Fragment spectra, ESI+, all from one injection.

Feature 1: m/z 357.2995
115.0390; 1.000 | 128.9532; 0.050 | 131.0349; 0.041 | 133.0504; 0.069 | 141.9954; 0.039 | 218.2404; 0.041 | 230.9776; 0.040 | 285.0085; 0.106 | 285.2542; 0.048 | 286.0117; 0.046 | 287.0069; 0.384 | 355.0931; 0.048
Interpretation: Ion C21H41O4+, likely [M+H]+ of C21H40O4; structure open. Likely class: Fatty Acyls. Estimated probability 0.94. Observed at 0.1 min.
Peaks: m/z 133.0504 C5H9O4+ | m/z 115.0390 C5H7O3+

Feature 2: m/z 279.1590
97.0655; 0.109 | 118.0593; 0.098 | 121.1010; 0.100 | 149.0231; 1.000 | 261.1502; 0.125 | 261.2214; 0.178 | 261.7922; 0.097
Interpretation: Ion C16H23O4+, likely [M+H]+ of C16H22O4; structure open. Likely class: Benzene and substituted derivatives. Estimated probability 0.96. Observed at 0.3 min.
Peaks: m/z 149.0231 C8H5O3+ | m/z 121.1010 C9H13+ | m/z 97.0655 C6H9O+
Ranked candidates for C16H22O4 [M+H]+: Dibutyl phthalate, CCCCOC(=O)c1ccccc1C(=O)OCCCC 0.30 | MEHP, CCCCC(CC)COC(=O)c1ccccc1C(=O)O 0.12 | Octyl hydrogen phthalate, CCCCCCCCOC(=O)c1ccccc1C(=O)O 0.07 | Diisobutyl phthalate, CC(C)COC(=O)c1ccccc1C(=O)OCC(C)C 0.07 | other 0.44

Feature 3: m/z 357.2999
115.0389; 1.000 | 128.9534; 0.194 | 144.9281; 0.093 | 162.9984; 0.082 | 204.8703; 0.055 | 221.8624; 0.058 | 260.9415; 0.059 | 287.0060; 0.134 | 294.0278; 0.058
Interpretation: Ion C21H41O4+, likely [M+H]+ of C21H40O4; structure open. Likely class: Fatty Acyls. Estimated probability 0.96. Observed at 1.2 min.
Peaks: m/z 115.0389 C5H7O3+

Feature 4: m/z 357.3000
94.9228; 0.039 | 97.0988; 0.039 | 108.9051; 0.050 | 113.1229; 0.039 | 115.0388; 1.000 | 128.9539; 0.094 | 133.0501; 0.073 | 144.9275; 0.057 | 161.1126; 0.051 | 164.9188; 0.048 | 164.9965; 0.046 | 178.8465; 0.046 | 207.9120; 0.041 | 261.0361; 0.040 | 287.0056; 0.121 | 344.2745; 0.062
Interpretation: Ion C21H41O4+, likely [M+H]+ of C21H40O4; structure open. Likely class: Fatty Acyls. Estimated probability 0.94. Observed at 2.3 min.
Peaks: m/z 133.0501 C5H9O4+ | m/z 115.0388 C5H7O3+

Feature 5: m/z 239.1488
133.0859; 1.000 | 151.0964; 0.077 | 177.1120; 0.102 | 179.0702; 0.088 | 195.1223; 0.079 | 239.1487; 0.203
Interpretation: [M+H]+ of C10H22O6: pentaethylene glycol, OCCOCCOCCOCCOCCO. Likely class: Organooxygen compounds. Estimated probability 0.93. Observed at 3.2 min.
Peaks: m/z 239.1487 C10H23O6+ (precursor) | m/z 195.1223 C8H19O5+ | m/z 177.1120 C8H17O4+ | m/z 151.0964 C6H15O4+ | m/z 133.0859 C6H13O3+
Ranked candidates for C10H22O6 [M+H]+: pentaethylene glycol, OCCOCCOCCOCCOCCO 0.93 | other 0.07

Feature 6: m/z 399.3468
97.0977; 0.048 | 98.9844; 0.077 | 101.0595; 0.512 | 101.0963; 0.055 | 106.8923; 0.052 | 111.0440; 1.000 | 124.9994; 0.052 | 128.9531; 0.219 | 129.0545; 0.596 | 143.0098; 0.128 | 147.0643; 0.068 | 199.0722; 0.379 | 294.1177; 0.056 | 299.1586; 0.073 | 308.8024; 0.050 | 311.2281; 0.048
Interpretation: Ion C24H47O4+, likely [M+H]+ of C24H46O4; structure open. Likely class: Fatty Acyls. Estimated probability 0.94. Observed at 4.2 min.
Peaks: m/z 147.0643 C6H11O4+ | m/z 129.0545 C6H9O3+ | m/z 111.0440 C6H7O2+ | m/z 101.0963 C6H13O+ | m/z 101.0595 C5H9O2+
Ranked candidates for C24H46O4 [M+H]+: bis(7-methyloctyl) hexanedioate, CC(C)CCCCCCOC(=O)CCCCC(=O)OCCCCCCC(C)C 0.16 | 6-octadecoxy-6-oxohexanoic acid, CCCCCCCCCCCCCCCCCCOC(=O)CCCCC(=O)O 0.04 | other 0.80

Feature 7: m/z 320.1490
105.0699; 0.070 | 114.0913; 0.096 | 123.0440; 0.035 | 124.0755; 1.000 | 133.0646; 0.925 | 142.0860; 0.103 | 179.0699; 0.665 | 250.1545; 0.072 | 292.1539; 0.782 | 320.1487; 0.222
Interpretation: Composition C17H22NO5+; not identified further. Estimated probability 0.98. Observed at 4.4 min.
Peaks: m/z 320.1487 C17H22NO5+ (precursor) | m/z 292.1539 C16H22NO4+ | m/z 179.0699 C10H11O3+ | m/z 142.0860 C7H12NO2+ | m/z 133.0646 C9H9O+ | m/z 124.0755 C7H10NO+ | m/z 114.0913 C6H12NO+ | m/z 105.0699 C8H9+

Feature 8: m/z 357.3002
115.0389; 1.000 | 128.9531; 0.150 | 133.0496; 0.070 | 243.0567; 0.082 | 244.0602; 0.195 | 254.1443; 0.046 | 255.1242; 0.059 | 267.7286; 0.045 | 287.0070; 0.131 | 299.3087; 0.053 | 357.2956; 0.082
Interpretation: Ion C21H41O4+, likely [M+H]+ of C21H40O4; structure open. Likely class: Fatty Acyls. Estimated probability 0.96. Observed at 5.6 min.
Peaks: m/z 357.2956 C21H41O4+ (precursor) | m/z 133.0496 C5H9O4+ | m/z 115.0389 C5H7O3+

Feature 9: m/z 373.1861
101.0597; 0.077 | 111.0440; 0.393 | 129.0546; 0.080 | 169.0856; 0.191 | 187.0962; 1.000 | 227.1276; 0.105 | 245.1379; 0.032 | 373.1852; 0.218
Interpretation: Composition C18H29O8+; not identified further. Estimated probability 0.96. Observed at 6.3 min.
Peaks: m/z 373.1852 C18H29O8+ (precursor) | m/z 227.1276 C12H19O4+ | m/z 187.0962 C9H15O4+ | m/z 169.0856 C9H13O3+ | m/z 129.0546 C6H9O3+ | m/z 111.0440 C6H7O2+ | m/z 101.0597 C5H9O2+

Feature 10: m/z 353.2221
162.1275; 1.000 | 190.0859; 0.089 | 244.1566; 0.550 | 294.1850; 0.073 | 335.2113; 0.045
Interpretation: Composition C22H29N2O2+; not identified further. Likely class: Oxazinanes. Estimated probability 1.00. Observed at 7.3 min.
Peaks: m/z 335.2113 C22H27N2O+ | m/z 294.1850 C20H24NO+ | m/z 244.1566 C15H20N2O+• | m/z 190.0859 C11H12NO2+ | m/z 162.1275 C11H16N+

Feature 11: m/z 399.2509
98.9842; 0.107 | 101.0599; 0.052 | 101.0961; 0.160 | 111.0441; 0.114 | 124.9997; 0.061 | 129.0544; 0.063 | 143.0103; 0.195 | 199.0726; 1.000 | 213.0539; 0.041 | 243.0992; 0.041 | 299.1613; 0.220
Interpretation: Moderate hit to Tri(butoxyethyl)phosphate, CCCCOCCOP(=O)(OCCOCCCC)OCCOCCCC; C18H39O7P as [M+H]+. The formula is firmer than the structure. (Organic phosphoric acids and derivatives). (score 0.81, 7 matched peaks). Observed at 7.5 min.
Peaks: m/z 299.1613 C12H28O6P+ | m/z 243.0992 C8H20O6P+ | m/z 199.0726 C6H16O5P+ | m/z 143.0103 C2H8O5P+ | m/z 124.9997 C2H6O4P+ | m/z 101.0961 C6H13O+ | m/z 98.9842 H4O4P+

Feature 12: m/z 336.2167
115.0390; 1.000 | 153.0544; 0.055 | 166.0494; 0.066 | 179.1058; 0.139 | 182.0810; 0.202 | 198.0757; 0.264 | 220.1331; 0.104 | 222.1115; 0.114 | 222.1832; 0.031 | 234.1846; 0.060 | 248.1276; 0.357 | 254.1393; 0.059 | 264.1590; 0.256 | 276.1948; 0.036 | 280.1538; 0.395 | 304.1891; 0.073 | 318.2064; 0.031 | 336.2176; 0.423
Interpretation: Ion C19H30NO4+, likely [M+H]+ of C19H29NO4; structure open. Estimated probability 0.88. Observed at 7.7 min.
Peaks: m/z 336.2176 C19H30NO4+ (precursor) | m/z 304.1891 C18H26NO3+ | m/z 280.1538 C15H22NO4+ | m/z 264.1590 C15H22NO3+ | m/z 254.1393 C13H20NO4+ | m/z 248.1276 C14H18NO3+ | m/z 234.1846 C15H24NO+ | m/z 222.1115 C12H16NO3+ | m/z 220.1331 C13H18NO2+ | m/z 198.0757 C9H12NO4+ | m/z 182.0810 C9H12NO3+ | m/z 179.1058 C11H15O2+ | m/z 166.0494 C8H8NO3+ | m/z 153.0544 C8H9O3+ | m/z 115.0390 C5H7O3+
Ranked candidates for C19H29NO4 [M+H]+: methyl 4-(3,5-ditert-butyl-4-hydroxyanilino)-4-oxobutanoate, COC(=O)CCC(=O)Nc1cc(C(C)(C)C)c(O)c(C(C)(C)C)c1 0.36 | other 0.64

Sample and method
Source: Homo sapiens
Mass spectrometer: LTQ Orbitrap Velos
Sample: strain: Calu-3; treatment: pandemic H1N1 influenza virus (Cal04); extract: MPLEx chloroform/methanol, organic phase (lipids); method: lipidomics LC-MS/MS, positive mode, C18 column, LTQ Orbitrap Velos; material: cultured lung cells, lipid extract; time: 36 h
Title: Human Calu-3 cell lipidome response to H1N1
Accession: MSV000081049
